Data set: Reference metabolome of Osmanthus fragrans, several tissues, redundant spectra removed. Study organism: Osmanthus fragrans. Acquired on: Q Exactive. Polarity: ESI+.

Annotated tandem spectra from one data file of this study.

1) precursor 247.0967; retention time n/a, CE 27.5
247.097: 76 [C14H15O4+ (precursor)];
229.086: 100 [C14H13O3+];
211.076: 23 [C14H11O2+];
203.070: 24 [C12H11O3+];
185.060: 27 [C12H9O2+];
183.081: 23 [C13H11O+];
175.076: 61 [C11H11O2+];
159.081: 26 [C11H11O+];
158.073: 27 [C11H10O+•];
157.065: 33 [C11H9O+]
Annotation: The ion is C14H15O4+.

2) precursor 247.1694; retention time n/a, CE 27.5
247.170: 31 [C16H23O2+ (precursor)];
201.164: 100 [C15H21+];
177.091: 34 [C11H13O2+];
159.117: 29 [C12H15+];
145.101: 34 [C11H13+];
133.101: 56 [C10H13+];
131.086: 29 [C10H11+];
119.086: 36 [C9H11+];
107.086: 23 [C8H11+];
105.070: 25 [C8H9+]
Annotation: C16H23O2+; most likely C16H22O2 as [M+H]+. No structure assigned.

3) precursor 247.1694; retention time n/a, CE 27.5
247.169: 100 [C16H23O2+ (precursor)];
187.148: 38 [C14H19+];
159.117: 23 [C12H15+];
145.101: 39 [C11H13+];
131.086: 32 [C10H11+];
119.086: 21 [C9H11+];
105.070: 26 [C8H9+];
95.086: 53 [C7H11+];
93.070: 26 [C7H9+];
81.071: 28 [C6H9+]
Annotation: The ion is C16H23O2+.

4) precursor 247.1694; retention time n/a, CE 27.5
247.170: 80 [C16H23O2+ (precursor)];
201.164: 100 [C15H21+];
159.117: 18 [C12H15+];
145.101: 28 [C11H13+];
133.101: 14 [C10H13+];
131.086: 15 [C10H11+];
119.086: 17 [C9H11+];
107.086: 13 [C8H11+];
105.070: 12 [C8H9+];
93.070: 13 [C7H9+]
Annotation: C16H23O2+; most likely C16H22O2 as [M+H]+. No structure assigned.

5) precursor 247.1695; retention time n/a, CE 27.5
247.170: 35 [C16H23O2+ (precursor)];
201.164: 100 [C15H21+];
177.091: 49 [C11H13O2+];
159.117: 44 [C12H15+];
145.101: 41 [C11H13+];
133.101: 74 [C10H13+];
131.086: 35 [C10H11+];
119.086: 54 [C9H11+];
107.086: 29 [C8H11+];
105.070: 33 [C8H9+]
Annotation: C16H23O2+; most likely C16H22O2 as [M+H]+. No structure assigned.

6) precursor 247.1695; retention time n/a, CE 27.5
247.169: 100 [C16H23O2+ (precursor)];
205.159: 5 [C14H21O+];
177.091: 7 [C11H13O2+];
161.133: 5 [C12H17+];
159.081: 5 [C11H11O+];
145.101: 6 [C11H13+];
107.086: 7 [C8H11+];
95.050: 8 [C6H7O+];
93.070: 5 [C7H9+];
69.071: 8 [C5H9+]
Annotation: The ion is C16H23O2+.

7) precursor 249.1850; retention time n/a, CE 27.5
249.185: 100 [C16H25O2+ (precursor)];
135.117: 21 [C10H15+];
121.102: 66 [C9H13+];
107.086: 35 [C8H11+];
95.086: 21 [C7H11+];
93.071: 61 [C7H9+];
91.055: 33 [C7H7+];
81.071: 31 [C6H9+];
79.055: 50 [C6H7+];
67.055: 37 [C5H7+]
Annotation: The ion is C16H25O2+.

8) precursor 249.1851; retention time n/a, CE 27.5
249.185: 15 [C16H25O2+ (precursor)];
203.180: 100 [C15H23+];
147.117: 18 [C11H15+];
133.101: 22 [C10H13+];
121.102: 9 [C9H13+];
119.086: 19 [C9H11+];
109.102: 10 [C8H13+];
107.086: 11 [C8H11+];
95.086: 12 [C7H11+];
55.055: 11
Annotation: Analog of b-Caryophyllene oxide (C=C1CCC2OC2(C)CCC2C1CC2(C)C); mass difference +27.9949, +CO. Likely C16H24O2, observed as [M+H]+. The formula is firmer than the structure.

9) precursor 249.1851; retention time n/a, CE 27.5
249.185: 27 [C16H25O2+ (precursor)];
203.180: 100 [C15H23+];
147.117: 17 [C11H15+];
133.101: 23 [C10H13+];
119.086: 21 [C9H11+];
109.102: 11 [C8H13+];
107.086: 15 [C8H11+];
95.086: 14 [C7H11+];
93.071: 12 [C7H9+];
55.055: 12 [C4H7+]
Annotation: C16H25O2+; most likely C16H24O2 as [M+H]+. No structure assigned.

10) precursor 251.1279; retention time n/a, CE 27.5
215.107: 68 [C14H15O2+];
205.122: 36 [C13H17O2+];
187.112: 65 [C13H15O+];
173.096: 45 [C12H13O+];
165.074: 80;
164.071: 47;
159.117: 38 [C12H15+];
145.101: 100 [C11H13+];
99.045: 36 [C5H7O2+];
87.045: 80 [C4H7O2+]
Annotation: The ion is C14H19O4+.

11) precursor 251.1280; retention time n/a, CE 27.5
233.117: 43 [C14H17O3+];
215.107: 100 [C14H15O2+];
187.112: 88 [C13H15O+];
159.117: 42 [C12H15+];
145.101: 74 [C11H13+];
139.076: 44 [C8H11O2+];
121.065: 60 [C8H9O+];
109.065: 41 [C7H9O+];
105.070: 49 [C8H9+];
93.071: 65 [C7H9+]
Annotation: The ion is C14H19O4+.

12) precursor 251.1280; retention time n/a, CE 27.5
215.107: 39 [C14H15O2+];
187.112: 69 [C13H15O+];
173.097: 62 [C12H13O+];
159.117: 59 [C12H15+];
145.101: 100 [C11H13+];
107.086: 47 [C8H11+];
105.070: 56 [C8H9+];
93.071: 81 [C7H9+];
91.055: 44 [C7H7+];
79.055: 54 [C6H7+]
Annotation: C14H19O4+; most likely C14H18O4 as [M+H]+. No structure assigned.

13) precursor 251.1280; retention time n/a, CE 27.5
233.118: 43 [C14H17O3+];
215.107: 56 [C14H15O2+];
205.122: 31 [C13H17O2+];
191.107: 30 [C12H15O2+];
187.112: 59 [C13H15O+];
173.096: 33 [C12H13O+];
163.112: 100 [C11H15O+];
159.117: 30 [C12H15+];
145.101: 75 [C11H13+];
105.070: 32 [C8H9+]
Annotation: C14H19O4+; most likely C14H18O4 as [M+H]+. No structure assigned.

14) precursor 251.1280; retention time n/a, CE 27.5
233.117: 43 [C14H17O3+];
215.107: 100 [C14H15O2+];
187.112: 88 [C13H15O+];
159.117: 42 [C12H15+];
145.101: 74 [C11H13+];
139.076: 44 [C8H11O2+];
121.065: 60 [C8H9O+];
109.065: 41 [C7H9O+];
105.070: 49 [C8H9+];
93.071: 65 [C7H9+]
Annotation: The ion is C14H19O4+.

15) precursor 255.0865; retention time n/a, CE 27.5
223.060: 10 [C11H11O5+];
195.065: 30 [C10H11O4+];
181.050: 100 [C9H9O4+];
167.034: 24 [C8H7O4+];
163.039: 16 [C9H7O3+];
149.024: 31 [C8H5O3+];
137.060: 8 [C8H9O2+];
121.029: 14 [C7H5O2+];
93.034: 11 [C6H5O+];
91.055: 10 [C7H7+]
Annotation: C12H15O6+; most likely C12H14O6 as [M+H]+. No structure assigned.

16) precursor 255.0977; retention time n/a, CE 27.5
255.098: 7 [C11H15N2O5+ (precursor)];
237.087: 6;
195.076: 4;
152.071: 18;
134.060: 8;
123.056: 100 [C6H7N2O+];
106.029: 5 [C6H4NO+];
85.029: 4 [C4H5O2+];
73.029: 4 [C3H5O2+];
57.034: 3 [C3H5O+]
Annotation: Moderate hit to Nicotinamide riboside, OC1C(O)C(CO)OC1[n+]1cccc(C(N)=O)c1; C11H15N2O5 as [M]+. The formula is firmer than the structure. Belongs to Organic oxygen compounds > Organooxygen compounds.

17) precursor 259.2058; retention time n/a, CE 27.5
259.206: 100 [C18H27O+ (precursor)];
241.195: 15 [C18H25+];
147.117: 21 [C11H15+];
133.101: 25 [C10H13+];
119.086: 29 [C9H11+];
105.070: 40 [C8H9+];
93.071: 13 [C7H9+];
91.055: 26 [C7H7+];
81.071: 14 [C6H9+];
67.055: 15 [C5H7+]
Annotation: The ion is C18H27O+.

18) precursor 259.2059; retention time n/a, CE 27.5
259.206: 93 [C18H27O+ (precursor)];
175.148: 100 [C13H19+];
161.133: 44 [C12H17+];
159.117: 38 [C12H15+];
145.102: 26 [C11H13+];
133.101: 41 [C10H13+];
123.117: 29 [C9H15+];
119.086: 64 [C9H11+];
71.050: 30 [C4H7O+];
69.071: 41 [C5H9+]
Annotation: The ion is C18H27O+. Likely class: Prenol lipids.

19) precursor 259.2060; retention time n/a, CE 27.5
259.206: 93 [C18H27O+ (precursor)];
135.081: 8 [C9H11O+];
121.065: 100 [C8H9O+];
109.102: 2;
95.086: 11 [C7H11+];
81.071: 4 [C6H9+];
69.071: 6 [C5H9+];
67.055: 3
Annotation: The ion is C18H27O+.
Candidates for C18H26O [M+H]+, with the chance of each: COc1ccc2c(c1)C1(C)CCCC(C)(C)C1CC2, p=0.09 | COc1ccc2c(c1)CCC1C(C)(C)CCCC21C, p=0.06 | Cc1c(O)ccc2c1CCC1C(C)(C)CCCC21C, p=0.05 | other, p=0.80

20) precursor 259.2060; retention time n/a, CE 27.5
259.206: 100 [C18H27O+ (precursor)];
147.117: 23 [C11H15+];
133.101: 27 [C10H13+];
131.086: 14 [C10H11+];
119.086: 32 [C9H11+];
105.070: 44 [C8H9+];
93.071: 15 [C7H9+];
91.055: 31 [C7H7+];
81.071: 14 [C6H9+];
67.055: 16 [C5H7+]
Annotation: The ion is C18H27O+.

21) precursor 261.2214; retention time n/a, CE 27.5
261.222: 100 [C18H29O+ (precursor)];
243.211: 25 [C18H27+];
135.117: 27 [C10H15+];
121.102: 35 [C9H13+];
107.086: 37 [C8H11+];
95.086: 27 [C7H11+];
93.071: 56 [C7H9+];
81.071: 37 [C6H9+];
79.055: 41 [C6H7+];
67.055: 31 [C5H7+]
Annotation: The ion is C18H29O+.

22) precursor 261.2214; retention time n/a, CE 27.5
261.222: 100 [C18H29O+ (precursor)];
243.211: 30 [C18H27+];
135.117: 31 [C10H15+];
121.101: 41 [C9H13+];
107.086: 44 [C8H11+];
95.086: 36 [C7H11+];
93.070: 69 [C7H9+];
81.071: 48 [C6H9+];
79.055: 51 [C6H7+];
67.055: 38 [C5H7+]
Annotation: The ion is C18H29O+.

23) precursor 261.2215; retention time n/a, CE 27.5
261.221: 100 [C18H29O+ (precursor)];
243.211: 27 [C18H27+];
215.180: 30 [C16H23+];
121.101: 39 [C9H13+];
107.086: 45 [C8H11+];
95.086: 29 [C7H11+];
93.071: 67 [C7H9+];
81.071: 39 [C6H9+];
79.055: 44 [C6H7+];
67.055: 33 [C5H7+]
Annotation: The ion is C18H29O+.

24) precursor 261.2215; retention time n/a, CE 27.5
261.222: 100 [C18H29O+ (precursor)];
243.211: 28 [C18H27+];
135.117: 27 [C10H15+];
121.102: 35 [C9H13+];
107.086: 36 [C8H11+];
95.086: 27 [C7H11+];
93.071: 54 [C7H9+];
81.071: 37 [C6H9+];
79.055: 42 [C6H7+];
67.055: 32 [C5H7+]
Annotation: The ion is C18H29O+.

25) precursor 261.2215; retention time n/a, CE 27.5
261.221: 82 [C18H29O+ (precursor)];
243.211: 100 [C18H27+];
173.133: 27 [C13H17+];
135.117: 44 [C10H15+];
121.101: 61 [C9H13+];
119.086: 24 [C9H11+];
109.102: 37 [C8H13+];
107.086: 52 [C8H11+];
93.070: 25 [C7H9+];
83.086: 24 [C6H11+]
Annotation: The ion is C18H29O+.

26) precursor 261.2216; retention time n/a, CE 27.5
261.221: 100 [C18H29O+ (precursor)];
243.211: 25 [C18H27+];
135.117: 21 [C10H15+];
121.101: 28 [C9H13+];
107.086: 33 [C8H11+];
95.086: 24 [C7H11+];
93.070: 49 [C7H9+];
81.071: 32 [C6H9+];
79.055: 35 [C6H7+];
67.055: 27 [C5H7+]
Annotation: The ion is C18H29O+.

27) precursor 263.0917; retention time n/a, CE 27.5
263.092: 100 [C14H15O5+ (precursor)];
217.086: 7 [C13H13O3+];
205.086: 45 [C12H13O3+];
190.063: 11 [C11H10O3+•];
189.091: 4 [C12H13O2+];
177.091: 24 [C11H13O2+];
174.068: 9 [C11H10O2+•];
165.055: 34 [C9H9O3+];
146.073: 5 [C10H10O+•];
121.065: 3 [C8H9O+]
Annotation: The ion is C14H15O5+.
Candidates for C14H14O5 [M+H]+, with the chance of each: 6-(3,4-dimethoxyphenyl)-4-methoxypyran-2-one, COc1cc(-c2ccc(OC)c(OC)c2)oc(=O)c1, p=0.25 | 6-(3,4-dimethoxyphenyl)-4-hydroxy-3-methylpyran-2-one, COc1ccc(-c2cc(O)c(C)c(=O)o2)cc1OC, p=0.05 | other, p=0.70

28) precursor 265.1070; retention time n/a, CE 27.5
217.086: 46 [C13H13O3+];
205.086: 100 [C12H13O3+];
203.070: 15 [C12H11O3+];
190.063: 36 [C11H10O3+•];
173.060: 98 [C11H9O2+];
167.071: 19 [C9H11O3+];
156.057: 16 [C11H8O+•];
145.065: 78 [C10H9O+];
117.070: 39 [C9H9+];
115.055: 20 [C9H7+]
Annotation: The ion is C14H17O5+.

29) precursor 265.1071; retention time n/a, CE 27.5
247.097: 67 [C14H15O4+];
235.097: 79 [C13H15O4+];
229.086: 46 [C14H13O3+];
217.086: 100 [C13H13O3+];
187.076: 52 [C12H11O2+];
175.076: 73 [C11H11O2+];
159.081: 56 [C11H11O+];
157.065: 35 [C11H9O+];
151.075: 83 [C9H11O2+];
97.029: 43 [C5H5O2+]
Annotation: Precursor ion composition C14H17O5+; no structure assigned.

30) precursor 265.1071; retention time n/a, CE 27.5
217.086: 58 [C13H13O3+];
205.086: 92 [C12H13O3+];
203.070: 17 [C12H11O3+];
190.063: 41 [C11H10O3+•];
173.060: 100 [C11H9O2+];
156.057: 21 [C11H8O+•];
155.060: 14;
145.065: 76 [C10H9O+];
117.070: 42 [C9H9+];
115.055: 19 [C9H7+]
Annotation: The ion is C14H17O5+.
